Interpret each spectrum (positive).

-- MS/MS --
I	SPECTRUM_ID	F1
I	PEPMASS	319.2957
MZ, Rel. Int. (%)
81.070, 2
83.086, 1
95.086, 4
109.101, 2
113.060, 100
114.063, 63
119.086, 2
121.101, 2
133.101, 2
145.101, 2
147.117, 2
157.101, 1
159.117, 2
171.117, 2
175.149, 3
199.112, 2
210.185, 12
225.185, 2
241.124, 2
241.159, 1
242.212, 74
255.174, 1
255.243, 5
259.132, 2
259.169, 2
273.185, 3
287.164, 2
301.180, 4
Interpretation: No confident match or formula. RT = 553 s

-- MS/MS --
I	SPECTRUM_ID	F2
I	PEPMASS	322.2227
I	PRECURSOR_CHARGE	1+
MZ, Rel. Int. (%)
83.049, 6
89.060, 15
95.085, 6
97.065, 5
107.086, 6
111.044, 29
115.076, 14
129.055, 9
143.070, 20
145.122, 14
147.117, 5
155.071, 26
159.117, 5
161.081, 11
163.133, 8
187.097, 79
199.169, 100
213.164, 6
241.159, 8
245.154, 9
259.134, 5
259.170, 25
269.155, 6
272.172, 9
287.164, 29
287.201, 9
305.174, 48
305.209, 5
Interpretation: Ion C15H32NO6+, likely [M+NH4]+ of C15H28O6; structure open. Confidence 0.97. RT = 557 s.
Peak assignments: 83.049: C5H7O+; 89.060: C4H9O2+; 95.085: C7H11+; 97.065: C6H9O+; 107.086: C8H11+; 111.044: C6H7O2+; 115.076: C6H11O2+; 129.055: C6H9O3+; 143.070: C7H11O3+; 145.122: C8H17O2+; 147.117: C11H15+; 155.071: C8H11O3+; 159.117: C12H15+; 161.081: C7H13O4+; 163.133: C8H19O3+; 199.169: C12H23O2+

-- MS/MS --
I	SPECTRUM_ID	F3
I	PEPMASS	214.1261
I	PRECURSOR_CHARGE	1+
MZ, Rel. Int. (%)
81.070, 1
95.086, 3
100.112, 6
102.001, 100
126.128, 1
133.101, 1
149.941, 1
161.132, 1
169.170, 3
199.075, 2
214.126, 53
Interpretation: The ion is C11H20NOS+. Confidence 1.00. RT = 559 s.
Peak assignments: 100.112: C6H14N+; 102.001: C3H4NOS+; 214.126: C11H20NOS+ precursor

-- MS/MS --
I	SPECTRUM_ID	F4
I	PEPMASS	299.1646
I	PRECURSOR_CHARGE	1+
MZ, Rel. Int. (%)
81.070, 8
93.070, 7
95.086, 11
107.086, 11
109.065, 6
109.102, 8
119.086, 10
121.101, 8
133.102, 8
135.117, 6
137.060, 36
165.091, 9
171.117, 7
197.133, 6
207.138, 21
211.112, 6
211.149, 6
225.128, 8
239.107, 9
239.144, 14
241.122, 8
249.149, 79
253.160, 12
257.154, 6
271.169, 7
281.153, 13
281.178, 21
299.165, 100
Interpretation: The ion is C19H23O3+. Confidence 1.00. RT = 568 s.
Peak assignments: 81.070: C6H9+; 93.070: C7H9+; 95.086: C7H11+; 107.086: C8H11+; 109.065: C7H9O+; 109.102: C8H13+; 119.086: C9H11+; 121.101: C9H13+; 133.102: C10H13+; 135.117: C10H15+; 137.060: C8H9O2+; 165.091: C10H13O2+; 171.117: C13H15+; 197.133: C15H17+; 207.138: C13H19O2+; 211.112: C15H15O+; 211.149: C16H19+; 225.128: C16H17O+; 239.107: C16H15O2+; 239.144: C17H19O+; 241.122: C16H17O2+; 249.149: C15H21O3+; 257.154: C17H21O2+; 271.169: C18H23O2+; 299.165: C19H23O3+ precursor

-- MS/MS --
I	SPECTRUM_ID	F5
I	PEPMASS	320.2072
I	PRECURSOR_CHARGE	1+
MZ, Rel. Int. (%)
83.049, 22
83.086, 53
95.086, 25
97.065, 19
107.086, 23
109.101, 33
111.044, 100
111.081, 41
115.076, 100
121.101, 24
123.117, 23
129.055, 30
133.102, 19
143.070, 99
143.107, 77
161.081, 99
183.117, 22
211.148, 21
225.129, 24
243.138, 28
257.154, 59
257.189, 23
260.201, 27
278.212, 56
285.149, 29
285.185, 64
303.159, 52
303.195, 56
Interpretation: Ion C15H30NO6+, likely [M+NH4]+ of C15H26O6; structure open. Confidence 0.92. RT = 569 s.
Peak assignments: 83.049: C5H7O+; 83.086: C6H11+; 95.086: C7H11+; 97.065: C6H9O+; 107.086: C8H11+; 109.101: C8H13+; 111.044: C6H7O2+; 111.081: C7H11O+; 115.076: C6H11O2+; 121.101: C9H13+; 123.117: C9H15+; 129.055: C6H9O3+; 133.102: C10H13+; 143.070: C7H11O3+; 143.107: C8H15O2+; 161.081: C7H13O4+

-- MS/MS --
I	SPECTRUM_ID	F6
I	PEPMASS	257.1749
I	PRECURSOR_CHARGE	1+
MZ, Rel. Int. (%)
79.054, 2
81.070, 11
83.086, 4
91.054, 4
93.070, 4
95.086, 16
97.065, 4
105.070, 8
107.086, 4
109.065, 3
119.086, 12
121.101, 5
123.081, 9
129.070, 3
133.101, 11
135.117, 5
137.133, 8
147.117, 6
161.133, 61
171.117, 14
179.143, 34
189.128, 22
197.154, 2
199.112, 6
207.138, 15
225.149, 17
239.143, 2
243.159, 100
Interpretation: The ion is C14H25O4+. Confidence 1.00. RT = 569 s.
Peak assignments: 81.070: C6H9+; 83.086: C6H11+; 91.054: C7H7+; 93.070: C7H9+; 95.086: C7H11+; 97.065: C6H9O+; 105.070: C8H9+; 119.086: C9H11+; 121.101: C9H13+; 123.081: C8H11O+; 133.101: C10H13+; 135.117: C10H15+; 137.133: C10H17+; 147.117: C11H15+; 161.133: C12H17+; 171.117: C13H15+; 179.143: C12H19O+; 189.128: C13H17O+; 207.138: C13H19O2+; 225.149: C13H21O3+; 243.159: C13H23O4+

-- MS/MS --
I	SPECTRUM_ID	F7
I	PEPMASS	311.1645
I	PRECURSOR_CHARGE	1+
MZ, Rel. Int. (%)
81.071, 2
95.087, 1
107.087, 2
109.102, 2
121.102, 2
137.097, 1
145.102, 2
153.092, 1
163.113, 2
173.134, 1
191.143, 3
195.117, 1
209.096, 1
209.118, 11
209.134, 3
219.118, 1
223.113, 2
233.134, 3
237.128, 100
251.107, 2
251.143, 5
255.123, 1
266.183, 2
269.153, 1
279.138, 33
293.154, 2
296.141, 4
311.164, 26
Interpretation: The ion is C20H23O3+. Confidence 1.00. RT = 572 s.
Peak assignments: 209.118: C12H17O3+; 237.128: C17H17O+; 251.143: C18H19O+; 279.138: C19H19O2+; 311.164: C20H23O3+ precursor

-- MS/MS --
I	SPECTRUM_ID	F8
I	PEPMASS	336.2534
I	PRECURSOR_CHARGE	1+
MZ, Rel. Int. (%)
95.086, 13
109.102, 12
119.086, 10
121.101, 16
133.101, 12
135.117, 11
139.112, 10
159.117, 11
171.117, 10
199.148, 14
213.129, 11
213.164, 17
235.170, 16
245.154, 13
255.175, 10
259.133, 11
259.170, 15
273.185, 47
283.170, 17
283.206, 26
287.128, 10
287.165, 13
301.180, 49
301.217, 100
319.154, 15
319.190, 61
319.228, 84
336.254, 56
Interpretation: Ion C20H34NO3+, likely [M+NH4]+ of C20H30O3; structure open. Confidence 0.96. RT = 576 s.
Peak assignments: 95.086: C7H11+; 109.102: C8H13+; 119.086: C9H11+; 121.101: C9H13+; 133.101: C10H13+; 135.117: C10H15+; 139.112: C9H15O+; 159.117: C12H15+; 171.117: C13H15+; 235.170: C15H23O2+; 255.175: C18H23O+; 259.170: C17H23O2+; 273.185: C18H25O2+; 283.206: C20H27O+; 301.217: C20H29O2+; 319.228: C20H31O3+; 336.254: C20H34NO3+ precursor

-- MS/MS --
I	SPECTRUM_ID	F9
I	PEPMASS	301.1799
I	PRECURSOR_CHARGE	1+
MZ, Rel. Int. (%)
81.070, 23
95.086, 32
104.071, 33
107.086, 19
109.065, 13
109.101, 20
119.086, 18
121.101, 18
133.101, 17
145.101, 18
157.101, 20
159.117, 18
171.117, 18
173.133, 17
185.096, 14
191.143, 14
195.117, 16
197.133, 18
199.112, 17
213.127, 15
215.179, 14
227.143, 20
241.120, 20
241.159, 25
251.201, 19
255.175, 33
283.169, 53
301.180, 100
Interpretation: The ion is C19H25O3+. Confidence 0.97. Co-elutes with F8, which gives this ion as a fragment: possibly formed in the source. RT = 577 s.
Peak assignments: 81.070: C6H9+; 95.086: C7H11+; 107.086: C8H11+; 109.065: C7H9O+; 109.101: C8H13+; 119.086: C9H11+; 121.101: C9H13+; 133.101: C10H13+; 145.101: C11H13+; 157.101: C12H13+; 159.117: C12H15+; 171.117: C13H15+; 173.133: C13H17+; 185.096: C13H13O+; 191.143: C13H19O+; 195.117: C15H15+; 197.133: C15H17+; 199.112: C14H15O+; 213.127: C15H17O+; 215.179: C16H23+; 227.143: C16H19O+; 241.159: C17H21O+; 255.175: C18H23O+; 283.169: C19H23O2+; 301.180: C19H25O3+ precursor

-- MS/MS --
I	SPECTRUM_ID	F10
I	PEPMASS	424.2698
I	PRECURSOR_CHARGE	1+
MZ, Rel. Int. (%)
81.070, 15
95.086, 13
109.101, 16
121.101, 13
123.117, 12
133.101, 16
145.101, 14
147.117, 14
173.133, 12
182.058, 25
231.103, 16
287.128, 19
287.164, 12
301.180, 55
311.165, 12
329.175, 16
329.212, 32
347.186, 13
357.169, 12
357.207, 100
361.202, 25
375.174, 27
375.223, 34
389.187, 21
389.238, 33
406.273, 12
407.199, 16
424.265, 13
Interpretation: Ion C23H38NO6+, likely [M+NH4]+ of C23H34O6; structure open. Confidence 0.91. RT = 578 s.
Peak assignments: 81.070: C6H9+; 95.086: C7H11+; 109.101: C8H13+; 121.101: C9H13+; 123.117: C9H15+; 133.101: C10H13+; 145.101: C11H13+; 147.117: C11H15+; 173.133: C13H17+; 182.058: C9H10O4+•; 231.103: C14H15O3+; 311.165: C20H23O3+; 329.175: C20H25O4+; 329.212: C21H29O3+; 347.186: C20H27O5+; 357.207: C22H29O4+; 361.202: C21H29O5+; 424.265: C23H38NO6+ precursor

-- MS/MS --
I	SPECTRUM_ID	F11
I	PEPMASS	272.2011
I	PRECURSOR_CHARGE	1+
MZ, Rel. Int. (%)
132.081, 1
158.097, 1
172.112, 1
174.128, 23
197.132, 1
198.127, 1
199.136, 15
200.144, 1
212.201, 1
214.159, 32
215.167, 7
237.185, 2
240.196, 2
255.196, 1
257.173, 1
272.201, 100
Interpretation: Tentative composition C18H26NO+. Confidence 0.84. RT = 579 s.
Peak assignments: 172.112: C12H14N+; 174.128: C12H16N+; 199.136: C14H17N+•; 214.159: C15H20N+; 215.167: C15H21N+•; 272.201: C18H26NO+ precursor

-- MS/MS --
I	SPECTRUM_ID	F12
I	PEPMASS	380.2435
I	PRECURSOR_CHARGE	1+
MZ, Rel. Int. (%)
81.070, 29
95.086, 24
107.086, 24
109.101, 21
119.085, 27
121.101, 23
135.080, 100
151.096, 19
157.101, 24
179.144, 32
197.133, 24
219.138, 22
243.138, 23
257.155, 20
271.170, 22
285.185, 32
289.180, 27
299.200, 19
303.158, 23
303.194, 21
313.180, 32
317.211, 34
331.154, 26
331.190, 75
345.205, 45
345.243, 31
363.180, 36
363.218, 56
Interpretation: Ion C21H34NO5+, likely [M+NH4]+ of C21H30O5; structure open. Confidence 0.98. RT = 586 s.
Structure candidates for C21H30O5 [M+NH4]+, most likely first: C=C1CCC2C(C)(C(=O)O)CCCC2(C)C1CCC1=CC(OC)OC1=O: 0.12; COC1C=C(CCC2(C)C(C)CCC3(C)C(C(=O)O)=CCCC32)C(=O)O1: 0.05; not listed: 0.83
Peak assignments: 81.070: C6H9+; 95.086: C7H11+; 107.086: C8H11+; 109.101: C8H13+; 119.085: C9H11+; 121.101: C9H13+; 135.080: C9H11O+; 151.096: C6H15O4+; 157.101: C12H13+; 179.144: C12H19O+; 197.133: C15H17+; 219.138: C14H19O2+; 271.170: C18H23O2+; 285.185: C19H25O2+; 289.180: C18H25O3+; 299.200: C20H27O2+; 313.180: C20H25O3+; 317.211: C20H29O3+; 331.190: C20H27O4+; 363.218: C21H31O5+

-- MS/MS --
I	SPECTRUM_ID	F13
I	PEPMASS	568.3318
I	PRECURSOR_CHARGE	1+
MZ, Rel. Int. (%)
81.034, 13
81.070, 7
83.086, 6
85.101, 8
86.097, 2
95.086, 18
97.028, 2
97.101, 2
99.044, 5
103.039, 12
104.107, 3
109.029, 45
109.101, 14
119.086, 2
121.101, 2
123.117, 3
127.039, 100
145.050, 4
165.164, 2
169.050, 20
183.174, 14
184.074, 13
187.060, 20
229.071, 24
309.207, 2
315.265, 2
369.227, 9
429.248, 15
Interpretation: Ion C26H50NO12+, likely [M+NH4]+ of C26H46O12; structure open. Class: Saccharolipids. Confidence 0.98. RT = 588 s.
Peak assignments: 81.034: C5H5O+; 81.070: C6H9+; 83.086: C6H11+; 85.101: C6H13+; 95.086: C7H11+; 99.044: C5H7O2+; 103.039: C4H7O3+; 109.029: C6H5O2+; 109.101: C8H13+; 127.039: C6H7O3+; 169.050: C8H9O4+; 183.174: C12H23O+; 184.074: C9H12O4+•; 187.060: C8H11O5+; 229.071: C10H13O6+

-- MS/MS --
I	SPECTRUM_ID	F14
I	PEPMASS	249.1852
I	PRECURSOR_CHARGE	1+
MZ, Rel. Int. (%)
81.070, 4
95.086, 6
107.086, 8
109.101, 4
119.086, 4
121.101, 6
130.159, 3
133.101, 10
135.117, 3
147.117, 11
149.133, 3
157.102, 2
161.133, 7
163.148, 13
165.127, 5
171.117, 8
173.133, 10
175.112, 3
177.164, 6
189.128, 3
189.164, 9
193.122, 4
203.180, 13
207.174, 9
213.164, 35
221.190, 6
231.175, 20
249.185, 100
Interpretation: The ion is C16H25O2+. Confidence 1.00. RT = 589 s.
Peak assignments: 81.070: C6H9+; 95.086: C7H11+; 107.086: C8H11+; 109.101: C8H13+; 119.086: C9H11+; 121.101: C9H13+; 133.101: C10H13+; 135.117: C10H15+; 147.117: C11H15+; 149.133: C11H17+; 161.133: C12H17+; 163.148: C12H19+; 165.127: C11H17O+; 171.117: C13H15+; 173.133: C13H17+; 175.112: C12H15O+; 177.164: C13H21+; 189.128: C13H17O+; 189.164: C14H21+; 193.122: C12H17O2+; 203.180: C15H23+; 207.174: C14H23O+; 213.164: C16H21+; 221.190: C15H25O+; 231.175: C16H23O+; 249.185: C16H25O2+ precursor

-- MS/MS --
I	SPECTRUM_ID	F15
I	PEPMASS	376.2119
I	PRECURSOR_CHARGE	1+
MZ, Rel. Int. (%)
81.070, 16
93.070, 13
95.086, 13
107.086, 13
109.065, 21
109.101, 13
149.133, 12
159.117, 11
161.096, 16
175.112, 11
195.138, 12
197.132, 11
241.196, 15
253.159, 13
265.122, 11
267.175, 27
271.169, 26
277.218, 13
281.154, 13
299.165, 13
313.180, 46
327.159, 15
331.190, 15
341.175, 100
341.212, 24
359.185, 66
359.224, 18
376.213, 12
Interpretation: Ion C21H30NO5+, likely [M+NH4]+ of C21H26O5; structure open. Confidence 0.98. RT = 589 s.
Peak assignments: 81.070: C6H9+; 93.070: C7H9+; 95.086: C7H11+; 107.086: C8H11+; 109.065: C7H9O+; 109.101: C8H13+; 149.133: C11H17+; 159.117: C12H15+; 161.096: C11H13O+; 175.112: C12H15O+; 195.138: C12H19O2+; 197.132: C15H17+; 241.196: C18H25+; 253.159: C18H21O+; 265.122: C18H17O2+; 267.175: C19H23O+; 271.169: C18H23O2+; 281.154: C19H21O2+; 299.165: C19H23O3+; 313.180: C20H25O3+; 327.159: C20H23O4+; 331.190: C20H27O4+; 341.175: C21H25O4+; 359.185: C21H27O5+; 376.213: C21H30NO5+ precursor

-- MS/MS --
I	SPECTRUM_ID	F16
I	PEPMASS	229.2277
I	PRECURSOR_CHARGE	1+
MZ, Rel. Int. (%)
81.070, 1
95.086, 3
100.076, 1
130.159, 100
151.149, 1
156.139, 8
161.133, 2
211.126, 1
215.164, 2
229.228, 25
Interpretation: Ion C13H29N2O+, likely [M+H]+ of C13H28N2O; structure open. Confidence 0.96. RT = 592 s.
Structure candidates for C13H28N2O [M+H]+, most likely first: 1,1,3-tributylurea, CCCCNC(=O)N(CCCC)CCCC: 0.22; not listed: 0.78
Peak assignments: 130.159: C8H20N+; 156.139: C9H18NO+; 229.228: C13H29N2O+ precursor

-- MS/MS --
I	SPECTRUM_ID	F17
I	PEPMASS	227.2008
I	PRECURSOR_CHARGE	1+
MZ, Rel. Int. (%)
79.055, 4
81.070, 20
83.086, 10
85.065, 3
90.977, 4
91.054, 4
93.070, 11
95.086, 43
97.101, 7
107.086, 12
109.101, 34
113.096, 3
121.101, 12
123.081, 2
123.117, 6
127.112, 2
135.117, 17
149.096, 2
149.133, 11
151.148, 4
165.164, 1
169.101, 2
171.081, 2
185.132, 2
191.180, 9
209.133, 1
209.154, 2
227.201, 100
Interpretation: Ion C14H27O2+, likely [M+H]+ of C14H26O2; structure open. Confidence 0.91. RT = 592 s.
Structure candidates for C14H26O2 [M+H]+, most likely first: 14-hydroxytetradec-9-en-2-one, CC(=O)CCCCCCC=CCCCCO: 0.12; not listed: 0.88
Peak assignments: 79.055: C6H7+; 81.070: C6H9+; 83.086: C6H11+; 85.065: C5H9O+; 91.054: C7H7+; 93.070: C7H9+; 95.086: C7H11+; 97.101: C7H13+; 107.086: C8H11+; 109.101: C8H13+; 113.096: C7H13O+; 121.101: C9H13+; 123.081: C8H11O+; 123.117: C9H15+; 127.112: C8H15O+; 149.133: C11H17+; 151.148: C11H19+; 191.180: C14H23+; 227.201: C14H27O2+ precursor

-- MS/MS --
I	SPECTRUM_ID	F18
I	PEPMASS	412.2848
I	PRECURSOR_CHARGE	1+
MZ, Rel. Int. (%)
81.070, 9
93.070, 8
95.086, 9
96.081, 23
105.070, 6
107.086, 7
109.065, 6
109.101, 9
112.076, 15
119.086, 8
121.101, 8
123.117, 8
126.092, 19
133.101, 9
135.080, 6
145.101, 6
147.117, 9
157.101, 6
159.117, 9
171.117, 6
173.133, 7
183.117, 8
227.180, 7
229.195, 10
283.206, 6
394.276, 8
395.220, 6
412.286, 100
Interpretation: The ion is C26H38NO3+. Confidence 0.98. RT = 594 s.
Peak assignments: 81.070: C6H9+; 93.070: C7H9+; 95.086: C7H11+; 96.081: C6H10N+; 105.070: C8H9+; 107.086: C8H11+; 109.065: C7H9O+; 109.101: C8H13+; 112.076: C6H10NO+; 119.086: C9H11+; 121.101: C9H13+; 123.117: C9H15+; 126.092: C7H12NO+; 133.101: C10H13+; 135.080: C9H11O+; 145.101: C11H13+; 147.117: C11H15+; 157.101: C12H13+; 159.117: C12H15+; 171.117: C13H15+; 173.133: C13H17+; 183.117: C14H15+; 227.180: C17H23+; 229.195: C17H25+; 283.206: C20H27O+; 394.276: C26H36NO2+; 412.286: C26H38NO3+ precursor

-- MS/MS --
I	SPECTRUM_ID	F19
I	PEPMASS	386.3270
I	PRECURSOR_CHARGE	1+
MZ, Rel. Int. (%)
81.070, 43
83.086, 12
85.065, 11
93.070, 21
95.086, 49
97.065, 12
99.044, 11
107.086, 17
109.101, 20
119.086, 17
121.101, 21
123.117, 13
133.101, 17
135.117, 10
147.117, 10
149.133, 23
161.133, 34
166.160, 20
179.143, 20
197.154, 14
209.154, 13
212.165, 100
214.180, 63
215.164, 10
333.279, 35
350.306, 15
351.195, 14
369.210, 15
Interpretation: The ion is C22H44NO4+. Confidence 0.92. RT = 595 s.
Peak assignments: 81.070: C6H9+; 83.086: C6H11+; 85.065: C5H9O+; 93.070: C7H9+; 95.086: C7H11+; 97.065: C6H9O+; 99.044: C5H7O2+; 107.086: C8H11+; 109.101: C8H13+; 119.086: C9H11+; 121.101: C9H13+; 123.117: C9H15+; 133.101: C10H13+; 135.117: C10H15+; 147.117: C11H15+; 149.133: C11H17+; 161.133: C12H17+; 166.160: C11H20N+; 179.143: C12H19O+; 197.154: C12H21O2+; 209.154: C13H21O2+; 212.165: C12H22NO2+; 214.180: C12H24NO2+; 215.164: C12H23O3+; 333.279: C22H37O2+; 350.306: C22H40NO2+

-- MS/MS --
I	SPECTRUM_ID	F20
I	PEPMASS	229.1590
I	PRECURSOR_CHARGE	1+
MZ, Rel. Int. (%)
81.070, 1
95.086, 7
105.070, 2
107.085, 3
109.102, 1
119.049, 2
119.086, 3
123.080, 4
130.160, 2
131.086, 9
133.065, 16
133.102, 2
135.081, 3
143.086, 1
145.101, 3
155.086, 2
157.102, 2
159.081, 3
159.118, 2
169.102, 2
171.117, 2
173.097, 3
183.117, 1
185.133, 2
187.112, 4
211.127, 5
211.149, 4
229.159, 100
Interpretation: The ion is C16H21O+. Confidence 1.00. RT = 606 s.
Peak assignments: 81.070: C6H9+; 95.086: C7H11+; 105.070: C8H9+; 107.085: C8H11+; 109.102: C8H13+; 119.049: C8H7O+; 119.086: C9H11+; 123.080: C8H11O+; 131.086: C10H11+; 133.065: C9H9O+; 133.102: C10H13+; 135.081: C9H11O+; 143.086: C11H11+; 145.101: C11H13+; 155.086: C12H11+; 157.102: C12H13+; 159.081: C11H11O+; 159.118: C12H15+; 169.102: C13H13+; 171.117: C13H15+; 173.097: C12H13O+; 183.117: C14H15+; 185.133: C14H17+; 187.112: C13H15O+; 211.149: C16H19+; 229.159: C16H21O+ precursor

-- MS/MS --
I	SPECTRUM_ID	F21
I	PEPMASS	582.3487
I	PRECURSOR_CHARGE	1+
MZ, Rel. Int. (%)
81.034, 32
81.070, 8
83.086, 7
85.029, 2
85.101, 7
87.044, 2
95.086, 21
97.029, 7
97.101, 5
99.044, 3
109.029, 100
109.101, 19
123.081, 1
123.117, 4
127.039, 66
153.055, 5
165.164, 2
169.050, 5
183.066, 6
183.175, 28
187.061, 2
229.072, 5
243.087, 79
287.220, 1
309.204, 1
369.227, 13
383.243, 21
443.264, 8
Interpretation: Ion C27H52NO12+, likely [M+NH4]+ of C27H48O12; structure open. Class: Saccharolipids. Confidence 0.97. RT = 608 s.
Peak assignments: 81.034: C5H5O+; 81.070: C6H9+; 83.086: C6H11+; 85.101: C6H13+; 95.086: C7H11+; 97.029: C5H5O2+; 97.101: C7H13+; 109.029: C6H5O2+; 109.101: C8H13+; 123.117: C9H15+; 127.039: C6H7O3+; 153.055: C8H9O3+; 169.050: C8H9O4+; 183.066: C9H11O4+; 183.175: C12H23O+; 229.072: C10H13O6+; 243.087: C11H15O6+

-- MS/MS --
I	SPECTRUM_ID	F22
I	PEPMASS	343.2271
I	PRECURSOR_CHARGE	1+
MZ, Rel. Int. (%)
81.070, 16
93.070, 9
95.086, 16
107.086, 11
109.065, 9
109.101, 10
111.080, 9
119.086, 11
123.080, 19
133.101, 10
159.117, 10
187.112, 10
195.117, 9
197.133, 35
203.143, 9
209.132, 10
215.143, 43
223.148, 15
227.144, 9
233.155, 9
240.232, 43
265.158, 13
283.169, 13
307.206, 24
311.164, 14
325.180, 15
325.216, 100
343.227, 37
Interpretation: The ion is C22H31O3+. Confidence 1.00. RT = 609 s.
Peak assignments: 81.070: C6H9+; 93.070: C7H9+; 95.086: C7H11+; 107.086: C8H11+; 109.065: C7H9O+; 109.101: C8H13+; 111.080: C7H11O+; 119.086: C9H11+; 123.080: C8H11O+; 133.101: C10H13+; 159.117: C12H15+; 187.112: C13H15O+; 195.117: C15H15+; 197.133: C15H17+; 203.143: C14H19O+; 209.132: C16H17+; 215.143: C15H19O+; 223.148: C17H19+; 227.144: C16H19O+; 233.155: C15H21O2+; 265.158: C19H21O+; 283.169: C19H23O2+; 307.206: C22H27O+; 325.216: C22H29O2+; 343.227: C22H31O3+ precursor

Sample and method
Source given for the study: Ocean Environmental Samples
MS platform: Q Exactive
Method: Q Exactive LC-MS
Study: 220420 PlumesBlooms EnvMetabOrbi
